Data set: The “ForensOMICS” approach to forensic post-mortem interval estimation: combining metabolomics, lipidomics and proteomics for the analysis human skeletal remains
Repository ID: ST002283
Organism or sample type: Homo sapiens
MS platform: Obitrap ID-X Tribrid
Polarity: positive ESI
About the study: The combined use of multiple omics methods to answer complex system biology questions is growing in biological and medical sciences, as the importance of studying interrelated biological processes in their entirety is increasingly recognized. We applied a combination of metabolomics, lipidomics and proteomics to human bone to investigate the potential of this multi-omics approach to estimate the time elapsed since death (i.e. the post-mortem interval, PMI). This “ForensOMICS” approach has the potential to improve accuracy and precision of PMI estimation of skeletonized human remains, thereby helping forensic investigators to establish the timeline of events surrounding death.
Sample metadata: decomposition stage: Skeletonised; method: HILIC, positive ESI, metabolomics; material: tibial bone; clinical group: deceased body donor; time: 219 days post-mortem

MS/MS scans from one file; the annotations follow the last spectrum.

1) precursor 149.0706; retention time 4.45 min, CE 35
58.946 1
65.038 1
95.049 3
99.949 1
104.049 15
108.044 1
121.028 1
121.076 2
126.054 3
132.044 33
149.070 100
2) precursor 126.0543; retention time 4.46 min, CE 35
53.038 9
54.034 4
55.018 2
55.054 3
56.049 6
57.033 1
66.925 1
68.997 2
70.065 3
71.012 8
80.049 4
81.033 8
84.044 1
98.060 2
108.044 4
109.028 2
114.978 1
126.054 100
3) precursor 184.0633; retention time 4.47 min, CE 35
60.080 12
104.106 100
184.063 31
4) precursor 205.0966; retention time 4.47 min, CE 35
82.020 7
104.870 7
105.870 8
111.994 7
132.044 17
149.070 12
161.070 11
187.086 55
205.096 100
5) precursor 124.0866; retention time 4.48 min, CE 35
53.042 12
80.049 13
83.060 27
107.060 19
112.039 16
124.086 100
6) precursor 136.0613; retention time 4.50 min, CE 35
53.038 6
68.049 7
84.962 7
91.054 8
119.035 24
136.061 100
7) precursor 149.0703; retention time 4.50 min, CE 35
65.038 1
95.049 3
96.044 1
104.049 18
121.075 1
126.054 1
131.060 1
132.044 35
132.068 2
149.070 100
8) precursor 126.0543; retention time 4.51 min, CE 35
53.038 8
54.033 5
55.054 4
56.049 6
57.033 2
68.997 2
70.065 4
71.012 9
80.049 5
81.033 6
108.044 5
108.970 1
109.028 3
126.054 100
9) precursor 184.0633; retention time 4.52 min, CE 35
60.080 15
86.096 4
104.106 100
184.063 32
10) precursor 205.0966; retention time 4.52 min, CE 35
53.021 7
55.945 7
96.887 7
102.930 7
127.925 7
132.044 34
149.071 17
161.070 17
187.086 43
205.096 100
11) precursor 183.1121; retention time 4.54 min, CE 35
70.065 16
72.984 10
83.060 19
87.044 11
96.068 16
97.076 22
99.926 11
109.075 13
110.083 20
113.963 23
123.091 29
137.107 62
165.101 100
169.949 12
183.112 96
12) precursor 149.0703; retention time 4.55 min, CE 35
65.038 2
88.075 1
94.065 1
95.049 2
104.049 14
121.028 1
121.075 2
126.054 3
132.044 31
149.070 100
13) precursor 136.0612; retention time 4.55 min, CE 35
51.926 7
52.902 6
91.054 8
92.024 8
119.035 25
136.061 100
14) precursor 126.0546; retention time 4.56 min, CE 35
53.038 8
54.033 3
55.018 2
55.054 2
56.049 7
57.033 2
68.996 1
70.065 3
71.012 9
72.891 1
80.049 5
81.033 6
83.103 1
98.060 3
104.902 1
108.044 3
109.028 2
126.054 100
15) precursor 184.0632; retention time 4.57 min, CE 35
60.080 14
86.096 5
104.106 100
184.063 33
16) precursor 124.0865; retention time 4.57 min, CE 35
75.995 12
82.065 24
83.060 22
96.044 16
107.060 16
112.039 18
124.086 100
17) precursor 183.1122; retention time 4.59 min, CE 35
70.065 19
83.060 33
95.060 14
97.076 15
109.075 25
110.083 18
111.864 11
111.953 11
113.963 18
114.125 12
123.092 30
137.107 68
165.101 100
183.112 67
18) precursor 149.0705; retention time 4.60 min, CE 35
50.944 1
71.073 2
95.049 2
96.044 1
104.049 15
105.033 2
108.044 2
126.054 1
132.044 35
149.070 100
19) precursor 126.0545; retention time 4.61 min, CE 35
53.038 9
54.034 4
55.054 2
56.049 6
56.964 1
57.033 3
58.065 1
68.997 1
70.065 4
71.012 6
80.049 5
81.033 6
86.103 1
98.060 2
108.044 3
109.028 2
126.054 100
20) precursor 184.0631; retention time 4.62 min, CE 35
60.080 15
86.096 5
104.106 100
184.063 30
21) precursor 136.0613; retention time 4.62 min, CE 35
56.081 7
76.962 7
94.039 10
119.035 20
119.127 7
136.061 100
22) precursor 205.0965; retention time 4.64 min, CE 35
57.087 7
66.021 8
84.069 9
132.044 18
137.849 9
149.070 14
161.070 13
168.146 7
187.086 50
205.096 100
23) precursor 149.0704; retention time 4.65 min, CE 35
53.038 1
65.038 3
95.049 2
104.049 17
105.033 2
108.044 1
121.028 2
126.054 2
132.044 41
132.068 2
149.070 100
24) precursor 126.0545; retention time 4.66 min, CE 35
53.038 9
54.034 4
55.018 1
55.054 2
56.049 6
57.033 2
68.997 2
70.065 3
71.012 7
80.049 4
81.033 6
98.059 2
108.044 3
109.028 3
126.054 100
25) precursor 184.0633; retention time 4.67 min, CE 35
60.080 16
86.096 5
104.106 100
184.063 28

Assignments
1 (149.0706): Composition C8H9N2O+; not identified further.
Annotated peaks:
149.070 C8H9N2O+ precursor
132.044 C8H6NO+
121.076 C7H9N2+
104.049 C7H6N+
95.049 C6H7O+
65.038 C5H5+
2 (126.0543): C6H8NO2+; most likely C6H7NO2 as [M+H]+. No structure assigned.
Annotated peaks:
126.054 C6H8NO2+ precursor
109.028 C6H5O2+
108.044 C6H6NO+
98.060 C5H8NO+
84.044 C4H6NO+
81.033 C5H5O+
80.049 C5H6N+
71.012 C3H3O2+
70.065 C4H8N+
68.997 C3HO2+
57.033 C3H5O+
56.049 C3H6N+
55.054 C4H7+
55.018 C3H3O+
54.034 C3H4N+
53.038 C4H5+
Possible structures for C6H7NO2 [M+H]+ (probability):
2-methyl-4H-1,4-oxazepin-5-one, CC1=CNC(=O)C=CO1 (0.06)
Cc1occc(=O)c1N (in silico) (0.04)
Cc1c(N)occc1=O (in silico) (0.03)
none of these (0.87)
3 (184.0633): Composition C5H14NO4S+; not identified further. Likely class: Organic sulfuric acids and derivatives.
Annotated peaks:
184.063 C5H14NO4S+ precursor
104.106 C5H14NO+
60.080 C3H10N+
4 (205.0966): Composition C11H13N2O2+; not identified further.
Annotated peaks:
205.096 C11H13N2O2+ precursor
187.086 C11H11N2O+
161.070 C9H9N2O+
149.070 C8H9N2O+
132.044 C8H6NO+
5 (124.0866): Composition C6H10N3+; not identified further.
Annotated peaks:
124.086 C6H10N3+ precursor
107.060 C6H7N2+
83.060 C4H7N2+
80.049 C5H6N+
6 (136.0613): Composition C5H6N5+; not identified further.
Annotated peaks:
136.061 C5H6N5+ precursor
119.035 C5H3N4+
7 (149.0703): Composition C8H9N2O+; not identified further.
Annotated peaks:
149.070 C8H9N2O+ precursor
132.044 C8H6NO+
104.049 C7H6N+
95.049 C6H7O+
8 (126.0543): C6H8NO2+; most likely C6H7NO2 as [M+H]+. No structure assigned.
Annotated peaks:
126.054 C6H8NO2+ precursor
109.028 C6H5O2+
108.044 C6H6NO+
81.033 C5H5O+
80.049 C5H6N+
71.012 C3H3O2+
70.065 C4H8N+
68.997 C3HO2+
57.033 C3H5O+
56.049 C3H6N+
55.054 C4H7+
54.033 C3H4N+
53.038 C4H5+
Possible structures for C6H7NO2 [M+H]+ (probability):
2-methyl-4H-1,4-oxazepin-5-one, CC1=CNC(=O)C=CO1 (0.06)
Cc1occc(=O)c1N (in silico) (0.04)
Cc1c(N)occc1=O (in silico) (0.03)
none of these (0.87)
9 (184.0633): Composition C5H14NO4S+; not identified further. Likely class: Organic sulfuric acids and derivatives.
Annotated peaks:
184.063 C5H14NO4S+ precursor
104.106 C5H14NO+
60.080 C3H10N+
10 (205.0966): Composition C11H13N2O2+; not identified further.
Annotated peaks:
205.096 C11H13N2O2+ precursor
187.086 C11H11N2O+
161.070 C9H9N2O+
149.071 C8H9N2O+
132.044 C8H6NO+
11 (183.1121): C9H15N2O2+; most likely C9H14N2O2 as [M+H]+. No structure assigned.
Annotated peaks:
183.112 C9H15N2O2+ precursor
165.101 C9H13N2O+
137.107 C8H13N2+
123.091 C7H11N2+
109.075 C6H9N2+
97.076 C5H9N2+
87.044 C4H7O2+
83.060 C4H7N2+
70.065 C4H8N+
12 (149.0703): Composition C8H9N2O+; not identified further.
Annotated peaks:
149.070 C8H9N2O+ precursor
132.044 C8H6NO+
121.075 C7H9N2+
104.049 C7H6N+
95.049 C6H7O+
65.038 C5H5+
13 (136.0612): Composition C5H6N5+; not identified further.
Annotated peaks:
136.061 C5H6N5+ precursor
119.035 C5H3N4+
92.024 C4H2N3+
14 (126.0546): C6H8NO2+; most likely C6H7NO2 as [M+H]+. No structure assigned.
Annotated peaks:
126.054 C6H8NO2+ precursor
109.028 C6H5O2+
108.044 C6H6NO+
98.060 C5H8NO+
81.033 C5H5O+
80.049 C5H6N+
71.012 C3H3O2+
70.065 C4H8N+
68.996 C3HO2+
57.033 C3H5O+
56.049 C3H6N+
55.054 C4H7+
55.018 C3H3O+
54.033 C3H4N+
53.038 C4H5+
Possible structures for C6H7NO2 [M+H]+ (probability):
2-methyl-4H-1,4-oxazepin-5-one, CC1=CNC(=O)C=CO1 (0.06)
Cc1occc(=O)c1N (in silico) (0.04)
Cc1c(N)occc1=O (in silico) (0.03)
none of these (0.87)
15 (184.0632): Composition C5H14NO4S+; not identified further. Likely class: Organic sulfuric acids and derivatives.
Annotated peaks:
184.063 C5H14NO4S+ precursor
104.106 C5H14NO+
86.096 C5H12N+
60.080 C3H10N+
16 (124.0865): Composition C6H10N3+; not identified further. Likely class: Diazines.
Annotated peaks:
124.086 C6H10N3+ precursor
107.060 C6H7N2+
83.060 C4H7N2+
82.065 C5H8N+
17 (183.1122): C9H15N2O2+; most likely C9H14N2O2 as [M+H]+. No structure assigned.
Annotated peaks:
183.112 C9H15N2O2+ precursor
165.101 C9H13N2O+
137.107 C8H13N2+
123.092 C7H11N2+
109.075 C6H9N2+
97.076 C5H9N2+
95.060 C5H7N2+
83.060 C4H7N2+
70.065 C4H8N+
18 (149.0705): Composition C8H9N2O+; not identified further.
Annotated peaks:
149.070 C8H9N2O+ precursor
132.044 C8H6NO+
108.044 C6H6NO+
105.033 C7H5O+
104.049 C7H6N+
95.049 C6H7O+
19 (126.0545): C6H8NO2+; most likely C6H7NO2 as [M+H]+. No structure assigned.
Annotated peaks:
126.054 C6H8NO2+ precursor
109.028 C6H5O2+
108.044 C6H6NO+
98.060 C5H8NO+
81.033 C5H5O+
80.049 C5H6N+
71.012 C3H3O2+
70.065 C4H8N+
68.997 C3HO2+
57.033 C3H5O+
56.049 C3H6N+
55.054 C4H7+
54.034 C3H4N+
53.038 C4H5+
Possible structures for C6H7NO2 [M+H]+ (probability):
2-methyl-4H-1,4-oxazepin-5-one, CC1=CNC(=O)C=CO1 (0.06)
Cc1occc(=O)c1N (in silico) (0.04)
Cc1c(N)occc1=O (in silico) (0.03)
none of these (0.87)
20 (184.0631): Composition C5H14NO4S+; not identified further. Likely class: Organic sulfuric acids and derivatives.
Annotated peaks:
184.063 C5H14NO4S+ precursor
104.106 C5H14NO+
86.096 C5H12N+
60.080 C3H10N+
21 (136.0613): Composition C5H6N5+; not identified further. Likely class: Imidazopyrimidines.
Annotated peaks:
136.061 C5H6N5+ precursor
119.035 C5H3N4+
94.039 C4H4N3+
22 (205.0965): Composition C11H13N2O2+; not identified further.
Annotated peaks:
205.096 C11H13N2O2+ precursor
187.086 C11H11N2O+
161.070 C9H9N2O+
149.070 C8H9N2O+
132.044 C8H6NO+
66.021 C3H2N2+•
23 (149.0704): Composition C8H9N2O+; not identified further.
Annotated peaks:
149.070 C8H9N2O+ precursor
132.044 C8H6NO+
105.033 C7H5O+
104.049 C7H6N+
95.049 C6H7O+
65.038 C5H5+
24 (126.0545): C6H8NO2+; most likely C6H7NO2 as [M+H]+. No structure assigned.
Annotated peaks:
126.054 C6H8NO2+ precursor
109.028 C6H5O2+
108.044 C6H6NO+
98.059 C5H8NO+
81.033 C5H5O+
80.049 C5H6N+
71.012 C3H3O2+
70.065 C4H8N+
68.997 C3HO2+
57.033 C3H5O+
56.049 C3H6N+
55.054 C4H7+
55.018 C3H3O+
54.034 C3H4N+
53.038 C4H5+
Possible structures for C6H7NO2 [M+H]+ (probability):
2-methyl-4H-1,4-oxazepin-5-one, CC1=CNC(=O)C=CO1 (0.06)
Cc1occc(=O)c1N (in silico) (0.04)
Cc1c(N)occc1=O (in silico) (0.03)
none of these (0.87)
25 (184.0633): Composition C5H14NO4S+; not identified further. Likely class: Organic sulfuric acids and derivatives.
Annotated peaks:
184.063 C5H14NO4S+ precursor
104.106 C5H14NO+
86.096 C5H12N+
60.080 C3H10N+
